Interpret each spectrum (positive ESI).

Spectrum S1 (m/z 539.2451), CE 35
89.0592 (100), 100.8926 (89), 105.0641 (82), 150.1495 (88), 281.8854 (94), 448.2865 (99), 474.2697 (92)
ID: Unassigned. RT = 569 s

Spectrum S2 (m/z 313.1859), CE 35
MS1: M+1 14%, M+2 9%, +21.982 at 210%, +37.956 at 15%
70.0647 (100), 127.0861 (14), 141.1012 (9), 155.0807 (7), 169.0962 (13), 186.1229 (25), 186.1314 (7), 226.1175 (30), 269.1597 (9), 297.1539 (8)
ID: Ion formula C14H25N4O4+; adduct and structure open. (p = 1.00). RT = 571 s.
Peaks:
70.0647 = C4H8N+
127.0861 = C6H11N2O+
141.1012 = C7H13N2O+
155.0807 = C7H11N2O2+
169.0962 = C8H13N2O2+
186.1229 = C8H16N3O2+
226.1175 = C10H16N3O3+ (C4H9NO lost)
269.1597 = C12H21N4O3+ (C2H4O lost)
297.1539 = C13H21N4O4+ (CH4 lost)

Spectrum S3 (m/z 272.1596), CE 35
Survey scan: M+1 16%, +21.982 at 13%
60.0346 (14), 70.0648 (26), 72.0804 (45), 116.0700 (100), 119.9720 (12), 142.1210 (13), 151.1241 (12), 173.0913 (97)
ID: Likely formula C12H21N3O4 ([M+H]+, ion C12H22N3O4+). (p = 0.92). RT = 571 s.
Peaks:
70.0648 = C4H8N+
72.0804 = C4H10N+
116.0700 = C5H10NO2+
142.1210 = C8H16NO+
173.0913 = C7H13N2O3+ (C5H9NO lost)
Chance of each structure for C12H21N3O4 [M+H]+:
Val-Gly-Pro, CC(C)C(N)C(=O)NCC(=O)N1CCCC1C(=O)O, p=17%
Gly-Val-Pro, CC(C)C(NC(=O)CN)C(=O)N1CCCC1C(=O)O, p=7%
other, p=76%

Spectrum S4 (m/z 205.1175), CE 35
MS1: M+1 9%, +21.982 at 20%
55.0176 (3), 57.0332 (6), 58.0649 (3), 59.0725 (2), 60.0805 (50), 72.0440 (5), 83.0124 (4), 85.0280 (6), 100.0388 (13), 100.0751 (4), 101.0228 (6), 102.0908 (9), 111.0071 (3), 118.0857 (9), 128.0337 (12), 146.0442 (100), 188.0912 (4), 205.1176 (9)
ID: Ion formula C8H17N2O4+; adduct and structure open. (p = 0.98). RT = 572 s.
Peaks:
57.0332 = C3H5O+
60.0805 = C3H10N+
72.0440 = C3H6NO+
85.0280 = C4H5O2+
100.0388 = C4H6NO2+
101.0228 = C4H5O3+
102.0908 = C5H12NO+
118.0857 = C5H12NO2+ (C3H5NO2 lost)
128.0337 = C5H6NO3+ (C3H11NO lost)
146.0442 = C5H8NO4+ (C3H9N lost)
205.1176 = C8H17N2O4+ (precursor)

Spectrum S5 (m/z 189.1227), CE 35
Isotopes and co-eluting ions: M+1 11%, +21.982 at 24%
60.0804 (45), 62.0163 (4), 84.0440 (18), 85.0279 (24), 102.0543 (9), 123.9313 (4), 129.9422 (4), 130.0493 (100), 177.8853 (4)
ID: Ion formula C8H17N2O3+; adduct and structure open. (p = 1.00). RT = 573 s.
Peaks:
60.0804 = C3H10N+
84.0440 = C4H6NO+
85.0279 = C4H5O2+
102.0543 = C4H8NO2+ (C4H9NO lost)
130.0493 = C5H8NO3+ (C3H9N lost)
Chance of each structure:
DIBOA tetrahexose, C[N+](C)(C)C(CCC(N)=O)C(=O)[O-] as [M]+, p=30%
C[N+](C)(C)CC(CC(N)=O)C(=O)O as [M]+ (in silico), p=4%
other, p=66%

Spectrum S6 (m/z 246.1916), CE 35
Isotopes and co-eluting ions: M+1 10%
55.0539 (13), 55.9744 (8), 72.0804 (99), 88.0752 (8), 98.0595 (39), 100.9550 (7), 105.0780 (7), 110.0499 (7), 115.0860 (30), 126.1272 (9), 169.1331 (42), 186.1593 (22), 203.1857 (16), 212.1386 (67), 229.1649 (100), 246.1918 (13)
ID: Likely formula C10H23N5O2 ([M+H]+, ion C10H24N5O2+). (p = 0.95). RT = 573 s.
Peaks:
55.0539 = C4H7+
72.0804 = C4H10N+
88.0752 = C4H10NO+
98.0595 = C5H8NO+
115.0860 = C5H11N2O+
126.1272 = C8H16N+
169.1331 = C9H17N2O+ (CH7N3O lost)
186.1593 = C9H20N3O+ (CH4N2O lost)
203.1857 = C9H23N4O+ (HNCO lost)
229.1649 = C10H21N4O2+ (NH3 lost)
246.1918 = C10H24N5O2+ (precursor)
Chance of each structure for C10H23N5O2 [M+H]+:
4-[4-(carbamoylamino)butylamino]butylurea, NC(=O)NCCCCNCCCCNC(N)=O, p=40%
NCCCCNC(=O)C(N)CCCNC(N)=O (in silico), p=3%
other, p=57%

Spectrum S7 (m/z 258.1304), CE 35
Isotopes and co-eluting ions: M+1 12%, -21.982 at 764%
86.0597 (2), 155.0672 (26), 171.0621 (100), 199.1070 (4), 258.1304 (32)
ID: Ion formula C10H21NNaO5+; adduct and structure open. (p = 0.94). RT = 573 s.
Peaks:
155.0672 = C6H12NaO3+
171.0621 = C6H12NaO4+ (C4H9NO lost)
258.1304 = C10H21NNaO5+ (precursor)

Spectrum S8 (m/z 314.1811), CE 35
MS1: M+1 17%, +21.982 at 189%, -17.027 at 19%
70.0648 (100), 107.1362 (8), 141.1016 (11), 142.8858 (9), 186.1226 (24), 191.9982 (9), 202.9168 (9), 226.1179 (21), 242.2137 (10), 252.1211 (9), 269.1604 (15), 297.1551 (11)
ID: Likely formula C13H23N5O4 ([M+H]+, ion C13H24N5O4+). (p = 0.95). RT = 574 s.
Peaks:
70.0648 = C4H8N+
141.1016 = C7H13N2O+
186.1226 = C8H16N3O2+
226.1179 = C10H16N3O3+ (C3H8N2O lost)
297.1551 = C13H21N4O4+ (NH3 lost)
Chance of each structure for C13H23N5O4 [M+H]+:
CC(N)C(=O)NCC(=O)N1CCCC1C(=O)NC(C)C(N)=O (in silico), p=8%
CC(NC(=O)C1CCCN1C(=O)C(C)NC(=O)CN)C(N)=O (in silico), p=7%
other, p=85%

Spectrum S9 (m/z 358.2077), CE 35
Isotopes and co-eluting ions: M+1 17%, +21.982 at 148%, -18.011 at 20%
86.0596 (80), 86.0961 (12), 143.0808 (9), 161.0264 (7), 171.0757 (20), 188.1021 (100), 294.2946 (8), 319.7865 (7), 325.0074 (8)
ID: Likely formula C15H27N5O5 ([M+H]+, ion C15H28N5O5+). (p = 0.99). RT = 574 s.
Peaks:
86.0596 = C4H8NO+
86.0961 = C5H12N+
143.0808 = C6H11N2O2+
171.0757 = C7H11N2O3+
188.1021 = C7H14N3O3+
Chance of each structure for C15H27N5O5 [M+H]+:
CC(C)CC(NC(=O)CN)C(=O)N1CC(O)CC1C(=O)NCC(N)=O (in silico), p=13%
other, p=87%

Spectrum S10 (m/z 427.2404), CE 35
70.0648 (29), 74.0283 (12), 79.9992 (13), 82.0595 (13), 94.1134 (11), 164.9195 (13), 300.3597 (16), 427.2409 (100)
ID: Unknown. RT = 575 s

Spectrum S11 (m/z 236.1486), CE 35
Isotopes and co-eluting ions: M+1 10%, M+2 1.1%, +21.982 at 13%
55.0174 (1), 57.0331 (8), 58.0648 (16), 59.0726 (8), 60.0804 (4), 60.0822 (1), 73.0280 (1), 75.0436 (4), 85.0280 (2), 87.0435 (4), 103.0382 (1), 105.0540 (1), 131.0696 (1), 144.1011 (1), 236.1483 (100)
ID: Ion formula C10H22NO5+; adduct and structure open. (p = 0.99). RT = 575 s.
Peaks:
57.0331 = C3H5O+
58.0648 = C3H8N+
60.0804 = C3H10N+
73.0280 = C3H5O2+
75.0436 = C3H7O2+
85.0280 = C4H5O2+
87.0435 = C4H7O2+
103.0382 = C4H7O3+
131.0696 = C6H11O3+
144.1011 = C7H14NO2+ (C3H8O3 lost)
236.1483 = C10H22NO5+ (precursor)

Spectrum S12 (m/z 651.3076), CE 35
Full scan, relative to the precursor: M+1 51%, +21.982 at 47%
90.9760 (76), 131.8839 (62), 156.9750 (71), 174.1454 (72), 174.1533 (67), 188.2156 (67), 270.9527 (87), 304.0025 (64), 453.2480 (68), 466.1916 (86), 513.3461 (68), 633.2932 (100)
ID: Unassigned. RT = 578 s

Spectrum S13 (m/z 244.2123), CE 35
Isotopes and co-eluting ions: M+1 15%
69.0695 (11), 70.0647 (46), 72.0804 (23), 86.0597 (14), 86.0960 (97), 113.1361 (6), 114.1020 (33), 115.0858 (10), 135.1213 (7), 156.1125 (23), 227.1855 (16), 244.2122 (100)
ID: Likely formula C11H25N5O ([M+H]+, ion C11H26N5O+). (p = 0.93). RT = 581 s.
Peaks:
69.0695 = C5H9+
70.0647 = C4H8N+
72.0804 = C4H10N+
86.0597 = C4H8NO+
86.0960 = C5H12N+
114.1020 = C5H12N3+
115.0858 = C5H11N2O+
156.1125 = C7H14N3O+ (C4H12N2 lost)
227.1855 = C11H23N4O+ (NH3 lost)
244.2122 = C11H26N5O+ (precursor)
Chance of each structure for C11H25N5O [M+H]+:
CC(C)CC(N)C(=O)NCCCCNC(=N)N (in silico), p=7%
CCC(C)C(N)C(=O)NCCCCNC(=N)N (in silico), p=6%
other, p=87%

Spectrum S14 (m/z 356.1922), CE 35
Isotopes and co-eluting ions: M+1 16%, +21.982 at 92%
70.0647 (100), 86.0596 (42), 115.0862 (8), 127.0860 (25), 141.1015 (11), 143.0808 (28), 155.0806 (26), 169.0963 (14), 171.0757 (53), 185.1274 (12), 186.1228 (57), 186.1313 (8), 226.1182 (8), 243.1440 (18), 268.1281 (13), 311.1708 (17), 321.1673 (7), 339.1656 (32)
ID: Likely formula C15H25N5O5 ([M+H]+, ion C15H26N5O5+). (p = 0.99). RT = 581 s.
Peaks:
70.0647 = C4H8N+
86.0596 = C4H8NO+
115.0862 = C5H11N2O+
127.0860 = C6H11N2O+
141.1015 = C7H13N2O+
143.0808 = C6H11N2O2+
155.0806 = C7H11N2O2+
169.0963 = C8H13N2O2+
171.0757 = C7H11N2O3+
185.1274 = C9H17N2O2+
186.1228 = C8H16N3O2+
226.1182 = C10H16N3O3+
243.1440 = C10H19N4O3+
268.1281 = C12H18N3O4+ (C3H8N2O lost)

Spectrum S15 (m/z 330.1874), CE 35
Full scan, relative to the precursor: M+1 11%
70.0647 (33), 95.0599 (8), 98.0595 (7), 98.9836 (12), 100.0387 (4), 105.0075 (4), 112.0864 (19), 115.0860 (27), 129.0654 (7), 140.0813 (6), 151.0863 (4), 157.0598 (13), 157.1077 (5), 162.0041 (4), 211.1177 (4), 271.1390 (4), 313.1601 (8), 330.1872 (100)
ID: Likely formula C12H23N7O4 ([M+H]+, ion C12H24N7O4+). (p = 0.97). RT = 582 s.
Peaks:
70.0647 = C4H8N+
95.0599 = C5H7N2+
98.0595 = C5H8NO+
100.0387 = C4H6NO2+
112.0864 = C5H10N3+
115.0860 = C5H11N2O+
129.0654 = C5H9N2O2+
140.0813 = C6H10N3O+
151.0863 = C8H11N2O+
157.0598 = C6H9N2O3+
157.1077 = C6H13N4O+
211.1177 = C9H15N4O2+
271.1390 = C11H19N4O4+ (CH5N3 lost)
313.1601 = C12H21N6O4+ (NH3 lost)
330.1872 = C12H24N7O4+ (precursor)

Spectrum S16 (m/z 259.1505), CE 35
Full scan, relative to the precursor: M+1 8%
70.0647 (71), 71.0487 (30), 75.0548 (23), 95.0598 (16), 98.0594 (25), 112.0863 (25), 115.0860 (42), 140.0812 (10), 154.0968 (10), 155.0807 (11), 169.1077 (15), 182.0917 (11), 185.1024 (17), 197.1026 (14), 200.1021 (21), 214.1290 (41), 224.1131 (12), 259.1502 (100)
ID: Likely formula C9H18N6O3 ([M+H]+, ion C9H19N6O3+). (p = 0.98). RT = 582 s.
Peaks:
70.0647 = C4H8N+
71.0487 = C4H7O+
75.0548 = C2H7N2O+
95.0598 = C5H7N2+
98.0594 = C5H8NO+
112.0863 = C5H10N3+
115.0860 = C5H11N2O+
140.0812 = C6H10N3O+
154.0968 = C7H12N3O+
155.0807 = C7H11N2O2+
169.1077 = C7H13N4O+ (C2H6N2O2 lost)
182.0917 = C8H12N3O2+ (CH7N3O lost)
185.1024 = C7H13N4O2+ (C2H6N2O lost)
197.1026 = C8H13N4O2+ (CH6N2O lost)
200.1021 = C8H14N3O3+ (CH5N3 lost)
214.1290 = C8H16N5O2+ (CH3NO lost)
224.1131 = C9H14N5O2+ (H2O + NH3 lost)
259.1502 = C9H19N6O3+ (precursor)
Chance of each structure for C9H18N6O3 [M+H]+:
NC(=O)C(CCCN=C(N)N)NC(=O)CNC=O, p=16%
NC(=O)CNC(=O)C(CCCN=C(N)N)NC=O (in silico), p=14%
NCC(=O)NC(CCCN=C(N)N)C(=O)NC=O (in silico), p=3%
other, p=67%

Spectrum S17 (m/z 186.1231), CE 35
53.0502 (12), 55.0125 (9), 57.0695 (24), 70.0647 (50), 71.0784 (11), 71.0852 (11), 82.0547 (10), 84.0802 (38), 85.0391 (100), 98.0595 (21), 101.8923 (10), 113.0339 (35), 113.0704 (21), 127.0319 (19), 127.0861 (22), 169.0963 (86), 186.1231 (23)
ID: Ion formula C8H16N3O2+; adduct and structure open. (p = 0.99). RT = 583 s.
Peaks:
57.0695 = C4H9+
70.0647 = C4H8N+
71.0852 = C5H11+
84.0802 = C5H10N+
85.0391 = C3H5N2O+
98.0595 = C5H8NO+ (C3H8N2O lost)
113.0339 = C4H5N2O2+ (C4H11N lost)
113.0704 = C5H9N2O+ (C3H7NO lost)
127.0861 = C6H11N2O+ (C2H5NO lost)
169.0963 = C8H13N2O2+ (NH3 lost)
186.1231 = C8H16N3O2+ (precursor)

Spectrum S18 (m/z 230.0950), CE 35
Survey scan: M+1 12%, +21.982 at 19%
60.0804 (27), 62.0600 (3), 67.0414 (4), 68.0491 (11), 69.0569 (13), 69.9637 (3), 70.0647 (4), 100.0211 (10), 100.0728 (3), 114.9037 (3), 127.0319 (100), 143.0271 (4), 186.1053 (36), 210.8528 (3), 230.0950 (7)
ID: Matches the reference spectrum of Ergothioneine. Formula C9H15N3O2S, ion [M+H]+, structure c1(CC(C(=O)[O-])[N+](C)(C)C)c[nH]c(=S)[nH]1. RT = 583 s.
Peaks:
60.0804 = C3H10N+ protonated trimethylamine
68.0491 = C4H6N+
100.0211 = C4H6NS+
127.0319 = C5H7N2S+
143.0271 = C5H7N2OS+ (C4H9NO lost)
186.1053 = C8H16N3S+ (CO2 lost)
230.0950 = C9H16N3O2S+ (precursor)

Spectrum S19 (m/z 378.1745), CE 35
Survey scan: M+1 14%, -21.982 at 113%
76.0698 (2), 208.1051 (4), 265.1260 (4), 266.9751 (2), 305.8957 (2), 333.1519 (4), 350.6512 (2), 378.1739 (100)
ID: Likely formula C15H25N5O5 ([M+Na]+, ion C15H25N5NaO5+). This ion alone may not settle the call. (p = 0.91). RT = 584 s.
Peaks:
208.1051 = C8H15N3NaO2+
265.1260 = C10H18N4NaO3+
333.1519 = C14H22N4NaO4+ (CH3NO lost)
378.1739 = C15H25N5NaO5+ (precursor)

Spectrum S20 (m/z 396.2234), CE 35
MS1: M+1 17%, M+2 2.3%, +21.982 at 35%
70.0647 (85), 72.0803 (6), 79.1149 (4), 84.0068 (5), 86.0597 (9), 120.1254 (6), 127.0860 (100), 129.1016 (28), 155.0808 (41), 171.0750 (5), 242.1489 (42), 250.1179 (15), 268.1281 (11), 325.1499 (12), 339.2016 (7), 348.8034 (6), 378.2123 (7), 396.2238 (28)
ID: Likely formula C18H29N5O5 ([M+H]+, ion C18H30N5O5+). (p = 0.96). RT = 586 s.
Peaks:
70.0647 = C4H8N+
72.0803 = C4H10N+
84.0068 = C3H2NO2+
86.0597 = C4H8NO+
127.0860 = C6H11N2O+
129.1016 = C6H13N2O+
155.0808 = C7H11N2O2+
171.0750 = C7H11N2O3+
242.1489 = C11H20N3O3+
250.1179 = C12H16N3O3+
268.1281 = C12H18N3O4+
325.1499 = C14H21N4O5+ (C4H9N lost)
339.2016 = C16H27N4O4+ (C2H3NO lost)
378.2123 = C18H28N5O4+ (H2O lost)
396.2238 = C18H30N5O5+ (precursor)
Chance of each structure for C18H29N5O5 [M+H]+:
NCC(=O)N1CCCC1C(=O)N1CC(O)CC1C(=O)NCC(=O)N1CCCC1 (in silico), p=15%
other, p=85%

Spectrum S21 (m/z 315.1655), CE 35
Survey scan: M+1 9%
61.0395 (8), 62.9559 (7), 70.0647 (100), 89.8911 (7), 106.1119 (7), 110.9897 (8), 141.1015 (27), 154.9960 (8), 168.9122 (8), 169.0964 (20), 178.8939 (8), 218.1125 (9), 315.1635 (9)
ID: Likely formula C13H22N4O5 ([M+H]+, ion C13H23N4O5+). (p = 0.94). RT = 587 s.
Peaks:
70.0647 = C4H8N+
141.1015 = C7H13N2O+
169.0964 = C8H13N2O2+
218.1125 = C8H16N3O4+ (C5H7NO lost)
315.1635 = C13H23N4O5+ (precursor)

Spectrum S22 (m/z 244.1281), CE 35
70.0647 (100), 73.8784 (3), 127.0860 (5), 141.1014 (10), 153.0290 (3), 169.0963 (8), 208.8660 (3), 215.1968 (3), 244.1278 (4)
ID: Likely formula C10H17N3O4 ([M+H]+, ion C10H18N3O4+). (p = 0.99). RT = 587 s.
Peaks:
70.0647 = C4H8N+
127.0860 = C6H11N2O+
141.1014 = C7H13N2O+
169.0963 = C8H13N2O2+ (C2H5NO2 lost)
244.1278 = C10H18N3O4+ (precursor)
Chance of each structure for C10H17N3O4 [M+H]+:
Gly-Pro-Ala, CC(NC(=O)C1CCCN1C(=O)CN)C(=O)O, p=21%
Pro-Ala-Gly, CC(NC(=O)C1CCCN1)C(=O)NCC(=O)O, p=5%
other, p=74%

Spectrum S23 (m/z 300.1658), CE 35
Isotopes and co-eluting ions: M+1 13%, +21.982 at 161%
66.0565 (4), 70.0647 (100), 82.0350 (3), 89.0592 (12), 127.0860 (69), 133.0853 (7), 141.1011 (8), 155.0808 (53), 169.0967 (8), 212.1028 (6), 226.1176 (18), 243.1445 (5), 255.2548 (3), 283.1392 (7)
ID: Likely formula C12H21N5O4 ([M+H]+, ion C12H22N5O4+). (p = 0.99). RT = 589 s.
Peaks:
70.0647 = C4H8N+
89.0592 = C4H9O2+
127.0860 = C6H11N2O+
133.0853 = C6H13O3+
141.1011 = C7H13N2O+
155.0808 = C7H11N2O2+
169.0967 = C8H13N2O2+
226.1176 = C10H16N3O3+ (C2H6N2O lost)
243.1445 = C10H19N4O3+ (C2H3NO lost)
283.1392 = C12H19N4O4+ (NH3 lost)
Chance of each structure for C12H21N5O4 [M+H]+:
CC(NC(=O)C1CCCN1C(=O)CN)C(=O)NCC(N)=O (in silico), p=21%
other, p=79%

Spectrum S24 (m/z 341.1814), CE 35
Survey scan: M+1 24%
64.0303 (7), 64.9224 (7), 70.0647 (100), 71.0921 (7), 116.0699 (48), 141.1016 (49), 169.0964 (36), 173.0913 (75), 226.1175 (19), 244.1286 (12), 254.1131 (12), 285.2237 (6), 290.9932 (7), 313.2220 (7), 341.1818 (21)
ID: Likely formula C15H24N4O5 ([M+H]+, ion C15H25N4O5+). (p = 1.00). RT = 590 s.
Peaks:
70.0647 = C4H8N+
116.0699 = C5H10NO2+
141.1016 = C7H13N2O+
169.0964 = C8H13N2O2+
173.0913 = C7H13N2O3+
226.1175 = C10H16N3O3+
244.1286 = C10H18N3O4+ (C5H7NO lost)
254.1131 = C11H16N3O4+ (C4H9NO lost)
341.1818 = C15H25N4O5+ (precursor)
Chance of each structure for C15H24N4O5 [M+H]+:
CC(NC(=O)C1CCCN1)C(=O)NCC(=O)N1CCCC1C(=O)O (in silico), p=23%
other, p=77%

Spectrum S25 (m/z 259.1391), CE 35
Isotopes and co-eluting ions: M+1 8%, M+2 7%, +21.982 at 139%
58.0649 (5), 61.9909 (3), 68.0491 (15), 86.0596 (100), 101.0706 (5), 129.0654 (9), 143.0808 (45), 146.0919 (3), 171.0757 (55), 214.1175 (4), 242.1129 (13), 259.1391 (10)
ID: Likely formula C10H18N4O4 ([M+H]+, ion C10H19N4O4+). (p = 0.99). RT = 594 s.
Peaks:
58.0649 = C3H8N+
68.0491 = C4H6N+
86.0596 = C4H8NO+
101.0706 = C4H9N2O+
129.0654 = C5H9N2O2+
143.0808 = C6H11N2O2+
171.0757 = C7H11N2O3+ (C3H8N2O lost)
242.1129 = C10H16N3O4+ (NH3 lost)
259.1391 = C10H19N4O4+ (precursor)
Chance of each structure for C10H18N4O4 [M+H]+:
CC(NC(=O)C1CC(O)CN1C(=O)CN)C(N)=O (in silico), p=14%
CC(NC(=O)CNC(=O)C1CC(O)CN1)C(N)=O (in silico), p=4%
other, p=82%

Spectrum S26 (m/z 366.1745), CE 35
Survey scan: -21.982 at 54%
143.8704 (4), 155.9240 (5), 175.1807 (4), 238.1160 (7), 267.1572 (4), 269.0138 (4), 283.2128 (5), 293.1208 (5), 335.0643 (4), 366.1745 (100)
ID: Unassigned. RT = 596 s

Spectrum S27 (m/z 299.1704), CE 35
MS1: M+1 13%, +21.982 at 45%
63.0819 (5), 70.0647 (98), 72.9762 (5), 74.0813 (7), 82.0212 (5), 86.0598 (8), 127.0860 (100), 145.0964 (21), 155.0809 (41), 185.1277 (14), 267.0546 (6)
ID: Likely formula C13H22N4O4 ([M+H]+, ion C13H23N4O4+). (p = 0.97). RT = 596 s.
Peaks:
70.0647 = C4H8N+
86.0598 = C4H8NO+
127.0860 = C6H11N2O+
145.0964 = C6H13N2O2+
155.0809 = C7H11N2O2+
185.1277 = C9H17N2O2+

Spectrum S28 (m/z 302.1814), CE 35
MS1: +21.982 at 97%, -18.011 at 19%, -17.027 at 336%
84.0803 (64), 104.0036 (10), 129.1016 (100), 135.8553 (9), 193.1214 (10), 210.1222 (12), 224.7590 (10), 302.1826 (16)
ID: Ion formula C12H24N5O4+; adduct and structure open. This ion alone may not settle the call. (p = 0.96). RT = 597 s.
Peaks:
84.0803 = C5H10N+
129.1016 = C6H13N2O+
210.1222 = C10H16N3O2+ (C2H8N2O2 lost)
302.1826 = C12H24N5O4+ (precursor)

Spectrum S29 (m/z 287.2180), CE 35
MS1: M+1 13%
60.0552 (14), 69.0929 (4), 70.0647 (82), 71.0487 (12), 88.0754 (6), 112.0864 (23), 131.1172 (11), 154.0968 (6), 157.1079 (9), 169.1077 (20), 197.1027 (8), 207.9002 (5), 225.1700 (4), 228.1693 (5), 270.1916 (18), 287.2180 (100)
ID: Likely formula C12H26N6O2 ([M+H]+, ion C12H27N6O2+). (p = 0.98). RT = 600 s.
Peaks:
70.0647 = C4H8N+
71.0487 = C4H7O+
88.0754 = C4H10NO+
112.0864 = C5H10N3+
131.1172 = C6H15N2O+
154.0968 = C7H12N3O+
157.1079 = C6H13N4O+
169.1077 = C7H13N4O+
225.1700 = C11H21N4O+ (CH6N2O lost)
228.1693 = C11H22N3O2+ (CH5N3 lost)
270.1916 = C12H24N5O2+ (NH3 lost)
287.2180 = C12H27N6O2+ (precursor)
Chance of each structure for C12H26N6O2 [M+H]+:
CC(C)CNC(=O)CNC(=O)C(N)CCCN=C(N)N (in silico), p=19%
other, p=81%

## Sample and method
Sample origin: Homo sapiens
Mass spectrometer: Obitrap ID-X Tribrid
Sample: material: tibial bone; method: HILIC, positive ESI, metabolomics; decomposition stage: Skeletonised; time: 834 days post-mortem; clinical group: deceased body donor
Title: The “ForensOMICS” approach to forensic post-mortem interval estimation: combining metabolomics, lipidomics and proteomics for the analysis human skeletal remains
